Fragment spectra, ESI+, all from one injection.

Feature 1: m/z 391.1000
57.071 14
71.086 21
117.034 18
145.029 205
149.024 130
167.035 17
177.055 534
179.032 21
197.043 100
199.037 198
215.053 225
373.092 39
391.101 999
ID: C17H20O9, [M+Na]+: 3-O-Feruloylquinic acid or an isomer (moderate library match). COc1cc(C=CC(=O)OC2CC(O)(C(=O)O)CC(O)C2O)ccc1O. Belongs to Organic oxygen compounds > Organooxygen compounds. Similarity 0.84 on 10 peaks.

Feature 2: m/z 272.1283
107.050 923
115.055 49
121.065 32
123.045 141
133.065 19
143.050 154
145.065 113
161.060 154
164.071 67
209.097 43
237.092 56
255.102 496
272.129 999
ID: Main product ions: 255.102 C16H15O3+, 143.050 C10H7O+, 107.050 C7H7O+. [M+H]+, C16H17NO3, Oc1cc2c(cc1O)CCNC2Cc1ccc(O)cc1, Higenamine [level 2]. Belongs to Organoheterocyclic compounds > Isoquinolines and derivatives. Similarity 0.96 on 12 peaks.

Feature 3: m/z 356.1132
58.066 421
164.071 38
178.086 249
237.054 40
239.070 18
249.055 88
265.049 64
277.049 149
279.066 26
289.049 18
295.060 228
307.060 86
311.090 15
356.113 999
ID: Fragments: 295.060 C17H11O5+, 249.055 C16H9O3+, 237.054 C15H9O3+, 178.086 C10H12NO2+, 164.071 C9H10NO2+, 58.066 C3H8N+. Likely formula C19H17NO6 ([M+H]+, ion C19H18NO6+).
Chance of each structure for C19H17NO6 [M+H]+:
  CN1CCc2cc(O)c(O)cc2C1C1OC(=O)c2c1ccc1c2OCO1 (48%)
  something else (52%)

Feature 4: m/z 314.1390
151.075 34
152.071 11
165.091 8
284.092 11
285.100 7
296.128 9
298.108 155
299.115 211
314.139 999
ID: Likely formula C18H19NO4 ([M+H]+, ion C18H20NO4+).

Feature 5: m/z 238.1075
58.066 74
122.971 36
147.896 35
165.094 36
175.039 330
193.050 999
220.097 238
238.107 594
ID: Composition C12H16NO4+; not identified further.
Chance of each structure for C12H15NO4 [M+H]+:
  CN(C)CCc1cc2c(cc1C(=O)O)OCO2 (16%)
  something else (84%)

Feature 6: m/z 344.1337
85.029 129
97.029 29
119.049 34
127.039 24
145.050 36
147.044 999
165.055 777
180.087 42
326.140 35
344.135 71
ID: Assigned ions: 180.087 C6H14NO5+, 165.055 C9H9O3+, 147.044 C9H7O2+, 85.029 C4H5O2+. Likely formula C15H18O8 ([M+NH4]+, ion C15H22NO8+). Likely class: Organooxygen compounds.
Chance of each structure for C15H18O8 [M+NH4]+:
  O=C(O)C=Cc1ccc(OC2OC(CO)C(O)C(O)C2O)cc1 (30%)
  Coumaroyl Hexoside, O=C(C=Cc1ccc(O)cc1)OC1OC(CO)C(O)C(O)C1O (8%)
  O=C(O)C=Cc1ccccc1OC1OC(CO)C(O)C(O)C1O (5%)
  something else (57%)

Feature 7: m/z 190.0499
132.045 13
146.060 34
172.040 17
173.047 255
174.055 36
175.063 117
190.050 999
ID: Likely formula C10H7NO3 ([M+H]+, ion C10H8NO3+).
Chance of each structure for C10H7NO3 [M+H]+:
  4-oxo-4aH-quinoline-7-carboxylic acid, O=C(O)C1=CC2=NC=CC(=O)C2C=C1 (22%)
  2-oxo-8H-quinoline-3-carboxylic acid, O=C(O)C1=CC2=CC=CCC2=NC1=O (17%)
  1,3-Dioxolo[4,5-g]isoquinoline, 6-oxide, [O-][n+]1ccc2cc3c(cc2c1)OCO3 (12%)
  something else (49%)

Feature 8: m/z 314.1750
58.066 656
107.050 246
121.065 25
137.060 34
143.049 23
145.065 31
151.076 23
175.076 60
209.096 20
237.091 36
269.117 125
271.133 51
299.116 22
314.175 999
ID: Marker ions: 107.050 hydroxybenzyl, 58.066 dimethyliminium. Level 2: Lotusine | C19H24NO3 | [M]+ | COc1cc2c(cc1O)CC[N+](C)(C)C2Cc1ccc(O)cc1 The spectrum does not separate it from Magnocurarine (COc1cc2c(cc1O)C(Cc1ccc(O)cc1)[N+](C)(C)CC2). Compound class: Organoheterocyclic compounds / Isoquinolines and derivatives.
